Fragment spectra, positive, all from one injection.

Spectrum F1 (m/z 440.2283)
m, 10 to 30%: 107.0857 [C8H11+]	118.0865	135.0806 [C9H11O+]	151.0947	229.1228 [C15H17O2+]	267.1380	281.1536 [C19H21O2+]	285.1489	313.1436 [C19H21O4+]	355.1537 [C21H23O5+ (CH11NO3 lost)]	359.1481	377.1579	405.1505
s, 30 to 70%: 150.0914 [C9H12NO+]	299.1644 [C19H23O3+]	327.1592 [C20H23O4+]	331.1539 [C19H23O5+]	341.1751 [C21H25O4+ (CH9NO4 lost)]	345.1697 [C20H25O5+ (C2H9NO3 lost)]	359.1854 [C21H27O5+ (CH7NO3 lost)]	363.1801 [C20H27O6+ (C2H7NO2 lost)]	373.1647 [C21H25O6+ (CH9NO2 lost)]	377.1971 [C21H29O6+ (CH5NO2 lost)]	387.1786	391.1767	404.1750	423.2066
vs, over 70%: 405.1906 [C22H29O7+ (H2O + NH3 lost)]
Which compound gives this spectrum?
Ion formula C22H34NO8+; adduct and structure open. Confidence 1.00. Retention time: 451 s.

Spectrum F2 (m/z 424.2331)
m, 10 to 30%: 107.0856 [C8H11+]	119.0855 [C9H11+]	157.1012 [C12H13+]	269.1178	283.1330	315.1591 [C19H23O4+]	325.1803 [C21H25O3+ (CH9NO4 lost)]	343.1542 [C20H23O5+ (C2H11NO2 lost)]	406.2741
s, 30 to 70%: 133.1013 [C10H13+]	283.1695 [C19H23O2+]	301.1437	311.1646 [C20H23O3+]	329.1380 [C19H21O5+ (C3H13NO2 lost)]	329.1755 [C20H25O4+ (C2H9NO3 lost)]	343.1914 [C21H27O4+ (CH7NO3 lost)]	347.1487 [C19H23O6+ (C3H11NO lost)]	357.1328	357.1704 [C21H25O5+ (CH9NO2 lost)]	361.1639 [C20H25O6+ (C2H9NO lost)]	361.2023 [C21H29O5+ (CH5NO2 lost)]	371.1861 [C22H27O5+ (2 H2O + NH3 lost)]	375.1434	375.1822	389.1578	407.1693	407.2079 [C22H31O7+ (NH3 lost)]
vs, over 70%: 389.1973 [C22H29O6+ (H2O + NH3 lost)]
Best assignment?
Ion formula C22H34NO7+; adduct and structure open. Confidence 0.99. Retention time: 451 s.

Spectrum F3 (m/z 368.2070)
w, up to 10%: 83.0857 [C6H11+]	183.1380 [C11H19O2+]	227.1435 [C16H19O+]	231.1379 [C15H19O2+]	245.1536 [C16H21O2+]	255.1385 [C17H19O2+]	259.1330 [C16H19O3+]	333.1324
m, 10 to 30%: 89.0598 [C4H9O2+]	107.0856 [C8H11+]	129.0911 [C7H13O2+]	169.1225 [C10H17O2+]	223.1176 [C9H19O6+]	273.1483 [C17H21O3+ (C2H9NO3 lost)]	287.1641 [C18H23O3+ (CH7NO3 lost)]	291.1590 [C17H23O4+ (C2H7NO2 lost)]	301.1434 [C18H21O4+ (CH9NO2 lost)]	305.1745 [C18H25O4+ (CH5NO2 lost)]	315.1586 [C19H23O4+ (2 H2O + NH3 lost)]	319.1540 [C18H23O5+ (CH7NO lost)]	351.1427
s, 30 to 70%: 97.1013 [C7H13+]	125.0963 [C8H13O+]	333.1693 [C19H25O5+ (H2O + NH3 lost)]	351.1802 [C19H27O6+ (NH3 lost)]
vs, over 70%: 117.0547 [C5H9O3+]	141.0911 [C8H13O2+]	157.1225 [C9H17O2+]
What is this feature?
Likely formula C19H26O6 ([M+NH4]+, ion C19H30NO6+). Confidence 0.97. Retention time: 452 s.

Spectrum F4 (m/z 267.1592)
w, up to 10%: 83.0493 [C5H7O+]	111.0806 [C7H11O+]	119.0856 [C9H11+]	121.1013 [C9H13+]	123.0805 [C8H11O+]	139.0755 [C8H11O2+]	161.0963 [C11H13O+]	171.1170 [C13H15+ (C2H8O4 lost)]	199.1118 [C14H15O+ (CH8O3 lost)]	203.1432 [C14H19O+ (CH2O2 + H2O lost)]	207.1018 [C12H15O3+ (C3H8O lost)]	221.1539 [C14H21O2+ (CH2O2 lost)]	231.1384 [C15H19O2+ (2 H2O lost)]
m, 10 to 30%: 93.0700 [C7H9+]	95.0856 [C7H11+]	97.0649 [C6H9O+]	129.0911 [C7H13O2+]	151.0755 [C9H11O2+]	151.1119 [C10H15O+]	175.1118 [C12H15O+ (C3H8O3 lost)]	189.1275 [C13H17O+ (C2H6O3 lost)]	249.1487 [C15H21O3+ (H2O lost)]
s, 30 to 70%: 133.1013 [C10H13+]	193.1225 [C12H17O2+ (C3H6O2 lost)]	217.1226 [C14H17O2+ (CH6O2 lost)]
vs, over 70%: 207.1381 [C13H19O2+ (C2H4O2 lost)]	235.1331 [C14H19O3+ (CH4O lost)]	267.1593 [precursor]
What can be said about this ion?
Ion formula C15H23O4+; adduct and structure open. Confidence 1.00. Retention time: 452 s.

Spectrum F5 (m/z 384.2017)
m, 10 to 30%: 133.1012 [C10H13+]	135.0807 [C9H11O+]	149.0236 [C8H5O3+]	187.1115 [C13H15O+]	201.1273 [C14H17O+]	215.1071	229.1227	247.1335 [C15H19O3+]	257.1172 [C16H17O3+]	257.1530 [C17H21O2+]	261.1488 [C16H21O3+]	275.1276 [C16H19O4+]	285.1485 [C18H21O3+ (CH9NO4 lost)]	299.1278 [C18H19O4+ (CH11NO3 lost)]	303.1956	331.1907
s, 30 to 70%: 243.1381 [C16H19O2+]	271.1330 [C17H19O3+]	289.1436 [C17H21O4+ (C2H9NO3 lost)]	303.1590 [C18H23O4+ (CH7NO3 lost)]	307.1538 [C17H23O5+ (C2H7NO2 lost)]	317.1385 [C18H21O5+ (CH9NO2 lost)]	321.1698 [C18H25O5+ (CH5NO2 lost)]	331.1536 [C19H23O5+ (2 H2O + NH3 lost)]	335.1490 [C18H23O6+ (CH7NO lost)]	349.2017
vs, over 70%: 349.1644 [C19H25O6+ (H2O + NH3 lost)]	367.1750 [C19H27O7+ (NH3 lost)]
What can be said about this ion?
Likely formula C19H26O7 ([M+NH4]+, ion C19H30NO7+). Confidence 0.98. Retention time: 453 s.

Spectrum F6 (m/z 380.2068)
w, up to 10%: 159.1169 [C12H15+]	173.0963 [C12H13O+]	185.1323 [C14H17+]	197.1324 [C15H17+]	253.1583 [C18H21O+]	345.1333
m, 10 to 30%: 211.1483 [C16H19+]	225.1280	229.1227 [C15H17O2+]	239.1439 [C17H19O+]	243.1383 [C16H19O2+]	257.1539 [C17H21O2+]	267.1381 [C18H19O2+]	271.1330 [C17H19O3+]	271.1692 [C18H23O2+]	281.1535 [C19H21O2+ (CH9NO4 lost)]	303.1592 [C18H23O4+ (C2H7NO2 lost)]	313.1437 [C19H21O4+ (CH9NO2 lost)]	317.1384 [C18H21O5+ (C2H9NO lost)]	331.1542 [C19H23O5+ (CH7NO lost)]	363.1429	380.2076 [precursor]
s, 30 to 70%: 285.1486 [C18H21O3+ (C2H9NO3 lost)]	299.1641 [C19H23O3+ (CH7NO3 lost)]	317.1747 [C19H25O4+ (CH5NO2 lost)]	327.1596 [C20H23O4+ (2 H2O + NH3 lost)]
vs, over 70%: 345.1700 [C20H25O5+ (H2O + NH3 lost)]	363.1808 [C20H27O6+ (NH3 lost)]
What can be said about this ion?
Likely formula C20H26O6 ([M+NH4]+, ion C20H30NO6+). Confidence 0.98. Retention time: 453 s.

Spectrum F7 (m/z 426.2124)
m, 10 to 30%: 89.0598 [C4H9O2+]	97.1013 [C7H13+]	103.0390 [C4H7O3+]	107.0855 [C8H11+]	133.0860 [C6H13O3+]	197.1537 [C12H21O2+]	253.1251	271.1329	285.1488 [C18H21O3+]	289.1440 [C17H21O4+]	299.1279 [C18H19O4+]	303.1591 [C18H23O4+]	313.1436 [C19H21O4+]	317.1384 [C18H21O5+]	341.1384 [C20H21O5+ (CH11NO3 lost)]	345.1697 [C20H25O5+ (CH7NO3 lost)]	349.1649 [C19H25O6+ (C2H7NO2 lost)]	359.1488 [C20H23O6+ (CH9NO2 lost)]	363.1805 [C20H27O6+ (CH5NO2 lost)]	373.1632	373.2017	391.2138	409.1847
s, 30 to 70%: 125.0962 [C8H13O+]	331.1541 [C19H23O5+ (C2H9NO3 lost)]	377.1594 [C20H25O7+ (CH7NO lost)]	391.1748 [C21H27O7+ (H2O + NH3 lost)]
vs, over 70%: 157.1224 [C9H17O2+]
Annotation?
Likely formula C21H28O8 ([M+NH4]+, ion C21H32NO8+). Confidence 0.96. Retention time: 455 s.

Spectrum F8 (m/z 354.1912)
m, 10 to 30%: 79.0545 [C6H7+]	84.0446	97.0649 [C6H9O+]	133.1013 [C10H13+]	151.1120 [C10H15O+]	161.0962 [C11H13O+]	213.1279 [C15H17O+]	217.1226 [C14H17O2+]	231.1382 [C15H19O2+]	241.1224 [C16H17O2+]	245.1536 [C16H21O2+]	253.1437 [C14H21O4+]	277.1434 [C16H21O4+ (C2H7NO2 lost)]	287.1280 [C17H19O4+ (CH9NO2 lost)]	301.1801
s, 30 to 70%: 107.0856 [C8H11+]	155.1068 [C9H15O2+]	179.1069 [C11H15O2+]	203.1064 [C13H15O2+]	221.1173 [C13H17O3+]	259.1330 [C16H19O3+ (C2H9NO3 lost)]	273.1486 [C17H21O3+ (CH7NO3 lost)]	291.1592 [C17H23O4+ (CH5NO2 lost)]	301.1436 [C18H21O4+ (2 H2O + NH3 lost)]	305.1384 [C17H21O5+ (CH7NO lost)]	319.1903
vs, over 70%: 319.1540 [C18H23O5+ (H2O + NH3 lost)]	337.1644 [C18H25O6+ (NH3 lost)]
What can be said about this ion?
Ion formula C18H28NO6+; adduct and structure open. Confidence 1.00. Retention time: 456 s.

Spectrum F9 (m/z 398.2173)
m, 10 to 30%: 107.0855 [C8H11+]	119.0857 [C9H11+]	121.0649 [C8H9O+]	125.0962 [C8H13O+]	135.0806 [C9H11O+]	187.1116 [C13H15O+]	229.1226	261.1487 [C16H21O3+]	271.1329 [C17H19O3+]	299.1641 [C19H23O3+ (CH9NO4 lost)]	335.1479
s, 30 to 70%: 100.0757	243.1383	257.1540 [C17H21O2+]	285.1486 [C18H21O3+]	289.1436 [C17H21O4+]	303.1591 [C18H23O4+ (C2H9NO3 lost)]	313.1435 [C19H21O4+ (CH11NO3 lost)]	317.1747 [C19H25O4+ (CH7NO3 lost)]	321.1700 [C18H25O5+ (C2H7NO2 lost)]	331.1539 [C19H23O5+ (CH9NO2 lost)]	335.1853 [C19H27O5+ (CH5NO2 lost)]	345.1693 [C20H25O5+ (2 H2O + NH3 lost)]	363.1423	381.1524
vs, over 70%: 349.1647 [C19H25O6+ (CH7NO lost)]	363.1802 [C20H27O6+ (H2O + NH3 lost)]	381.1911 [C20H29O7+ (NH3 lost)]
What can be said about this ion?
Ion formula C20H32NO7+; adduct and structure open. Confidence 1.00. Retention time: 456 s.

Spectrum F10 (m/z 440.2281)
m, 10 to 30%: 95.0855 [C7H11+]	107.0856 [C8H11+]	119.0855 [C9H11+]	133.1012 [C10H13+]	257.1548 [C17H21O2+]	267.1378	271.1332	281.1537 [C19H21O2+]	285.1487	299.1280	299.1645 [C19H23O3+]	309.1481 [C20H21O3+]	313.1434 [C19H21O4+]	317.1749 [C19H25O4+]	327.1595 [C20H23O4+]	331.1534 [C19H23O5+]	341.1745 [C21H25O4+ (CH9NO4 lost)]	345.1697 [C20H25O5+ (C2H9NO3 lost)]	355.1536 [C21H23O5+ (CH11NO3 lost)]	359.1858 [C21H27O5+ (CH7NO3 lost)]	363.1803 [C20H27O6+ (C2H7NO2 lost)]	373.1649 [C21H25O6+ (CH9NO2 lost)]	377.1985	387.1773	391.1768	423.2064
s, 30 to 70%: 405.1913 [C22H29O7+ (H2O + NH3 lost)]
vs, over 70%: 229.1434 [C12H21O4+]
Best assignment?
Likely formula C22H30O8 ([M+NH4]+, ion C22H34NO8+). Confidence 0.97. Retention time: 457 s.

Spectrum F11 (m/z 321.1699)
m, 10 to 30%: 97.0649 [C6H9O+]	109.0649 [C7H9O+]	143.0856 [C11H11+]	145.1012 [C11H13+]	157.1011 [C12H13+]	159.1170 [C12H15+]	165.0909 [C10H13O2+]	173.0963 [C12H13O+]	175.0754 [C11H11O2+]	197.1327 [C15H17+]	215.1434 [C15H19O+]	279.0952
s, 30 to 70%: 93.0699 [C7H9+]	95.0492 [C6H7O+]	95.0856 [C7H11+]	105.0699 [C8H9+]	107.0856 [C8H11+]	111.0805 [C7H11O+]	119.0856 [C9H11+]	157.0861 [C8H13O3+]	243.1381 [C16H19O2+ (C2H6O3 lost)]	257.1537 [C17H21O2+ (CH2O2 + H2O lost)]	261.1485 [C16H21O3+ (C2H4O2 lost)]	275.1642 [C17H23O3+ (CH2O2 lost)]	285.1487 [C18H21O3+ (2 H2O lost)]	321.1702 [precursor]
vs, over 70%: 139.0755 [C8H11O2+]	303.1593 [C18H23O4+ (H2O lost)]
Annotation?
Ion formula C18H25O5+; adduct and structure open. Confidence 1.00. Retention time: 458 s.

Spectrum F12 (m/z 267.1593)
w, up to 10%: 83.0493 [C5H7O+]	95.0856 [C7H11+]	109.0649 [C7H9O+]	111.0805 [C7H11O+]	123.0805 [C8H11O+]	133.1012 [C10H13+]	137.0961 [C9H13O+]	139.0754 [C8H11O2+]	147.0805 [C10H11O+]	147.1168 [C11H15+]	161.0963 [C11H13O+]	161.1326 [C12H17+]	171.1170 [C13H15+ (C2H8O4 lost)]	175.0757	175.1120 [C12H15O+ (C3H8O3 lost)]	199.1118 [C14H15O+ (CH8O3 lost)]
m, 10 to 30%: 93.0700 [C7H9+]	97.0648 [C6H9O+]	129.0910 [C7H13O2+]	151.0755 [C9H11O2+]	151.1119 [C10H15O+]	189.1275 [C13H17O+ (C2H6O3 lost)]	249.1486 [C15H21O3+ (H2O lost)]
s, 30 to 70%: 193.1225 [C12H17O2+ (C3H6O2 lost)]	217.1226 [C14H17O2+ (CH6O2 lost)]
vs, over 70%: 207.1381 [C13H19O2+ (C2H4O2 lost)]	235.1331 [C14H19O3+ (CH4O lost)]	267.1592 [precursor]
Best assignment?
Ion formula C15H23O4+; adduct and structure open. Confidence 1.00. Retention time: 458 s.

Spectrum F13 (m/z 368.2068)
m, 10 to 30%: 107.0857 [C8H11+]	125.0962 [C8H13O+]	157.1223 [C9H17O2+]	185.1326 [C14H17+]	213.1280	227.1435 [C16H19O+]	231.1382 [C15H19O2+]	245.1539 [C16H21O2+]	255.1386 [C17H19O2+]	259.1332 [C16H19O3+]	259.1693 [C17H23O2+]	269.1537 [C18H21O2+ (CH9NO4 lost)]	273.1127 [C16H17O4+ (C3H13NO2 lost)]	291.1230 [C16H19O5+ (C3H11NO lost)]	291.1591 [C17H23O4+ (C2H7NO2 lost)]	305.1386 [C17H21O5+ (C2H9NO lost)]	315.1957	333.1327	333.2065	351.1426
s, 30 to 70%: 273.1487 [C17H21O3+ (C2H9NO3 lost)]	287.1643 [C18H23O3+ (CH7NO3 lost)]	301.1438 [C18H21O4+ (CH9NO2 lost)]	305.1748 [C18H25O4+ (CH5NO2 lost)]	315.1591 [C19H23O4+ (2 H2O + NH3 lost)]	319.1543 [C18H23O5+ (CH7NO lost)]
vs, over 70%: 333.1699 [C19H25O5+ (H2O + NH3 lost)]	351.1805 [C19H27O6+ (NH3 lost)]
Identity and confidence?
Likely formula C19H26O6 ([M+NH4]+, ion C19H30NO6+). Confidence 0.99. Retention time: 459 s.

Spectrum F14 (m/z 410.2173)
m, 10 to 30%: 121.1013 [C9H13+]	135.0806 [C9H11O+]	215.1278 [C11H19O4+]	241.1232	255.1385	283.1334 [C18H19O3+]	287.1643 [C18H23O3+]	301.1438 [C18H21O4+]	311.1644 [C20H23O3+ (CH9NO4 lost)]	325.1434 [C20H21O4+ (CH11NO3 lost)]	347.1483 [C19H23O6+ (C2H9NO lost)]	361.1269	375.1419	393.1516
s, 30 to 70%: 123.0807 [C8H11O+]	183.1016 [C10H15O3+]	269.1537 [C18H21O2+]	297.1489 [C19H21O3+]	315.1594 [C19H23O4+ (C2H9NO3 lost)]	329.1752 [C20H25O4+ (CH7NO3 lost)]	333.1701 [C19H25O5+ (C2H7NO2 lost)]	343.1546 [C20H23O5+ (CH9NO2 lost)]	347.1859 [C20H27O5+ (CH5NO2 lost)]	357.1697 [C21H25O5+ (2 H2O + NH3 lost)]	361.1652 [C20H25O6+ (CH7NO lost)]
vs, over 70%: 151.0756 [C9H11O2+]	375.1804 [C21H27O6+ (H2O + NH3 lost)]	393.1913 [C21H29O7+ (NH3 lost)]
What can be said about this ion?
Likely formula C21H28O7 ([M+NH4]+, ion C21H32NO7+). Confidence 0.99. Retention time: 459 s.

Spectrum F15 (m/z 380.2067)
m, 10 to 30%: 93.0700 [C7H9+]	107.0855 [C8H11+]	145.1014 [C11H13+]	171.1171 [C13H15+]	211.1485 [C16H19+]	225.1282	229.1225 [C15H17O2+]	239.1434 [C17H19O+]	243.1382 [C16H19O2+]	257.1535 [C17H21O2+]	267.1376 [C18H19O2+]	271.1329 [C17H19O3+]	271.1689 [C18H23O2+]	281.1549	303.1586 [C18H23O4+ (C2H7NO2 lost)]	313.1432 [C19H21O4+ (CH9NO2 lost)]	317.1379 [C18H21O5+ (C2H9NO lost)]	331.1534 [C19H23O5+ (CH7NO lost)]	345.1324	345.2063	363.1426	380.2085 [precursor]
s, 30 to 70%: 285.1482 [C18H21O3+ (C2H9NO3 lost)]	299.1638 [C19H23O3+ (CH7NO3 lost)]	317.1745 [C19H25O4+ (CH5NO2 lost)]	327.1587 [C20H23O4+ (2 H2O + NH3 lost)]
vs, over 70%: 345.1691 [C20H25O5+ (H2O + NH3 lost)]	363.1808 [C20H27O6+ (NH3 lost)]
Annotation?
Likely formula C20H26O6 ([M+NH4]+, ion C20H30NO6+). Confidence 0.97. Retention time: 460 s.

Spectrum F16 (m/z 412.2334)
w, up to 10%: 81.0701	83.0857 [C6H11+]	107.0856 [C8H11+]	145.0860	345.1696	377.1965
m, 10 to 30%: 89.0598 [C4H9O2+]	133.0860 [C6H13O3+]	169.1224 [C10H17O2+]	239.1490 [C10H23O6+]
s, 30 to 70%: 97.1012 [C7H13+]
vs, over 70%: 125.0962 [C8H13O+]	157.1225 [C9H17O2+]
What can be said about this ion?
Likely formula C21H30O7 ([M+NH4]+, ion C21H34NO7+). Confidence 0.92. Retention time: 460 s.

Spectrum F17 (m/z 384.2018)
m, 10 to 30%: 107.0856 [C8H11+]	119.0856 [C9H11+]	187.1118 [C13H15O+]	201.1274 [C14H17O+]	247.1335 [C15H19O3+]	257.1172 [C16H17O3+]	275.1277 [C16H19O4+]	285.1486 [C18H21O3+ (CH9NO4 lost)]	289.1797 [C18H25O3+ (CH5NO4 lost)]	299.1279 [C18H19O4+ (CH11NO3 lost)]	303.1955	317.1749
s, 30 to 70%: 135.0805 [C9H11O+]	229.1227	243.1383 [C16H19O2+]	261.1494 [C16H21O3+]	271.1329 [C17H19O3+]	289.1434 [C17H21O4+ (C2H9NO3 lost)]	303.1589 [C18H23O4+ (CH7NO3 lost)]	307.1540 [C17H23O5+ (C2H7NO2 lost)]	317.1383 [C18H21O5+ (CH9NO2 lost)]	321.1696 [C18H25O5+ (CH5NO2 lost)]	331.1537 [C19H23O5+ (2 H2O + NH3 lost)]	331.1906	335.1489 [C18H23O6+ (CH7NO lost)]	349.2018
vs, over 70%: 349.1645 [C19H25O6+ (H2O + NH3 lost)]	367.1747 [C19H27O7+ (NH3 lost)]
Identity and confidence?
Likely formula C19H26O7 ([M+NH4]+, ion C19H30NO7+). Confidence 0.98. Retention time: 460 s.

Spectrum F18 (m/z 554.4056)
w, up to 10%: 81.0701 [C6H9+]	93.0700 [C7H9+]	95.0857 [C7H11+]	102.0552 [C4H8NO2+]	105.0700 [C8H9+]	107.0856 [C8H11+]	110.0966 [C7H12N+]	119.0857 [C9H11+]	121.1012 [C9H13+]	123.0806 [C8H11O+]	133.1012 [C10H13+]	138.0915 [C8H12NO+]	147.1170 [C11H15+]	159.1170 [C12H15+]	238.1805 [C14H24NO2+]	266.2115 [C16H28NO2+]	284.2220 [C16H30NO3+]	294.2067 [C17H28NO3+]	426.3375 [C28H44NO2+]	444.3480 [C28H46NO3+]	462.3579 [C28H48NO4+ (C3H8O3 lost)]	480.3704	500.3745 [C31H50NO4+ (3 H2O lost)]
m, 10 to 30%: 156.1022 [C8H14NO2+]	312.2175 [C17H30NO4+]	518.3847 [C31H52NO5+ (2 H2O lost)]	536.3950 [C31H54NO6+ (H2O lost)]
vs, over 70%: 554.4058 [precursor]
Annotation?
Likely formula C31H55NO7 ([M+H]+, ion C31H56NO7+). Confidence 0.88. Retention time: 461 s.

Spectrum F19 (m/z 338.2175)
w, up to 10%: 81.0701	83.0857 [C6H11+]	87.0442	103.0391 [C4H7O3+]	107.0856 [C8H11+]	109.1013	119.0705	129.0909	143.1068	147.0653	151.0757	165.0761	236.1365	243.1382	257.1540	261.1489	275.1645	285.1489	289.1436	303.1237	303.1953	321.1334
m, 10 to 30%: 169.1225 [C10H17O2+]	303.1595	321.1703
s, 30 to 70%: 97.1013 [C7H13+]
vs, over 70%: 125.0962 [C8H13O+]	157.1225 [C9H17O2+]
Annotation?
Likely formula C15H28O7 ([M+NH4]+, ion C15H32NO7+). Confidence 0.98. Retention time: 461 s.

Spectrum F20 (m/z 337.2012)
w, up to 10%: 109.0648 [C7H9O+]	119.0856 [C9H11+]	123.0805 [C8H11O+]	133.1013 [C10H13+]	145.1012 [C11H13+]	161.0962 [C11H13O+]	171.1169 [C13H15+]	173.1324 [C13H17+]	175.1120 [C12H15O+]	199.1118	203.1066 [C13H15O2+]	213.1275	217.1227 [C14H17O2+]	231.1385 [C15H19O2+]	241.1225 [C16H17O2+ (C3H12O3 lost)]	245.1536 [C16H21O2+ (C3H8O3 lost)]	287.1642 [C18H23O3+ (CH6O2 lost)]	319.1540	319.1904 [C19H27O4+ (H2O lost)]	320.1570
m, 10 to 30%: 97.0285 [C5H5O2+]	189.1276 [C13H17O+]	207.1381 [C13H19O2+]	259.1332 [C16H19O3+ (C3H10O2 lost)]	305.1748 [C18H25O4+ (CH4O lost)]
s, 30 to 70%: 151.0755 [C9H11O2+]
vs, over 70%: 235.1331 [C14H19O3+]	337.2011 [precursor]
Which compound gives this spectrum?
Ion formula C19H29O5+; adduct and structure open. Confidence 1.00. Retention time: 462 s.

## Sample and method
Source given for the study: Ocean Environmental Samples
Acquired on: Q Exactive
Method: Q Exactive
Title: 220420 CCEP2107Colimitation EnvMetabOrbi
